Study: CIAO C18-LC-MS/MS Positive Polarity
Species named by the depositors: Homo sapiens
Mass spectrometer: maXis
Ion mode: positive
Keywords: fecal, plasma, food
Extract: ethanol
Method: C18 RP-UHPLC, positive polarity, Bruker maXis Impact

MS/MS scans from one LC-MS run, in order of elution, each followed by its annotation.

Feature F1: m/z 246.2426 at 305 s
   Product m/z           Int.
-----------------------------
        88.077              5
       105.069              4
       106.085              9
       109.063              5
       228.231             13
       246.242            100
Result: Ion formula C14H32NO2+; adduct and structure open.
Assigned peaks: 88.077: C4H10NO+; 106.085: C4H12NO2+; 228.231: C14H30NO+ loss of H2O; 246.242: C14H32NO2+ precursor
Possible structures for C14H28O2 [M+NH4]+ (probability): 30% Myristic acid, CCCCCCCCCCCCCC(=O)O; 70% none of these

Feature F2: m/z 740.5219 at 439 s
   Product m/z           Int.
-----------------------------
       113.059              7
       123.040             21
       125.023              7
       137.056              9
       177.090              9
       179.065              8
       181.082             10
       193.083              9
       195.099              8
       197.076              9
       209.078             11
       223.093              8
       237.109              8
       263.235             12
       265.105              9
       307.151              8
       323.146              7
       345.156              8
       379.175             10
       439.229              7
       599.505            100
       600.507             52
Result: PE 36:4, C41H74NO8P, [M+H]+; phosphatidylethanolamine by its class-specific fragments. Sum composition; the individual chains are not resolved.
Assigned peaks: 113.059: C6H9O2+; 125.023: C6H5O3+; 263.235: C18H31O+; 265.105: C14H17O5+; 599.505: C39H67O4+; 600.507: C35H71NO4P+

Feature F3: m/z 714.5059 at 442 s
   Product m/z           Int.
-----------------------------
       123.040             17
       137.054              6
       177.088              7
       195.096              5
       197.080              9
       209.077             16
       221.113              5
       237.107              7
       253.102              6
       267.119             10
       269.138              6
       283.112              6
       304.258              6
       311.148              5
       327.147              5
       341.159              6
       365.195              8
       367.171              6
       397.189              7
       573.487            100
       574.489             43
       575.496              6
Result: Fragments are those of a phosphatidylethanolamine. Mass fits PE 34:3, C39H72NO8P, as [M+H]+. Sum composition; the individual chains are not resolved.
Assigned peaks: 269.138: C14H21O5+; 283.112: C21H15O+; 573.487: C37H65O4+

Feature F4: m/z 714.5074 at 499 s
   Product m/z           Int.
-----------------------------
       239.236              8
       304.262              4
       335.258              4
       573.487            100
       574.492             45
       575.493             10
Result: Fragments are those of a phosphatidylethanolamine. Mass fits PE 34:3, C39H72NO8P, as [M+H]+.
Assigned peaks: 239.236: C16H31O+; 304.262: C20H34NO+; 335.258: C21H35O3+; 573.487: C37H65O4+

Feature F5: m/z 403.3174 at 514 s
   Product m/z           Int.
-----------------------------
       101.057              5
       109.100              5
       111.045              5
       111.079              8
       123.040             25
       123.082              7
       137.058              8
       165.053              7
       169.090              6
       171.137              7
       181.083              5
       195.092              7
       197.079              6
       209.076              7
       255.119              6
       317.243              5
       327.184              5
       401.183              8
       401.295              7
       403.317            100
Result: Unknown.

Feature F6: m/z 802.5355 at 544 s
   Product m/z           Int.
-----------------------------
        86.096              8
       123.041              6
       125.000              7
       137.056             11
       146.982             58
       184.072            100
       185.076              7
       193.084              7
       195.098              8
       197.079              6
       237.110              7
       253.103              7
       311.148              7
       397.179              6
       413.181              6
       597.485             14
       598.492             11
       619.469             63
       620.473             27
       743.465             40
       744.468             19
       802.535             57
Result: Ion formula C44H78NNaO8P+; adduct and structure open. Class: Glycerophospholipids.
Assigned peaks: 86.096: C5H12N+; 146.982: C2H5NaO4P+; 743.465: C41H69NaO8P+ loss of C3H9N; 802.535: C44H78NNaO8P+ precursor

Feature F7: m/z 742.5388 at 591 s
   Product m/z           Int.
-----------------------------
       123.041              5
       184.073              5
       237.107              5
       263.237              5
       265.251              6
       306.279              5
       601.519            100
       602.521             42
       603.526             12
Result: Ion formula C41H77NO8P+; adduct and structure open. Class: Glycerophospholipids.
Assigned peaks: 184.073: C5H15NO4P+; 263.237: C18H31O+; 265.251: C18H33O+; 306.279: C20H36NO+; 601.519: C39H69O4+

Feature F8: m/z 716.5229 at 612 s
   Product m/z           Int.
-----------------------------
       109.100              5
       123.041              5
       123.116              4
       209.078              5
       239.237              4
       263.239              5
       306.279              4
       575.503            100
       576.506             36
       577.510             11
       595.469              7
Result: Lipid: PE 34:2 (C39H74NO8P, [M+H]+).
Assigned peaks: 109.100: C8H13+; 123.116: C9H15+; 239.237: C16H31O+; 306.279: C20H36NO+; 575.503: C37H67O4+; 595.469: C32H68O7P+

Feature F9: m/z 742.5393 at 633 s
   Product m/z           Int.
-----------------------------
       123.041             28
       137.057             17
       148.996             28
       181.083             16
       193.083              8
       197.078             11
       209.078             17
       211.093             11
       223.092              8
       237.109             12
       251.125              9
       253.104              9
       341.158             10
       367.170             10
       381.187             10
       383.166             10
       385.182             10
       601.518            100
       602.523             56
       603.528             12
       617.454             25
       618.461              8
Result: Ion formula C41H77NO8P+; adduct and structure open. Class: Glycerophospholipids.
Assigned peaks: 601.518: C39H69O4+; 602.523: C35H73NO4P+; 617.454: C34H66O7P+
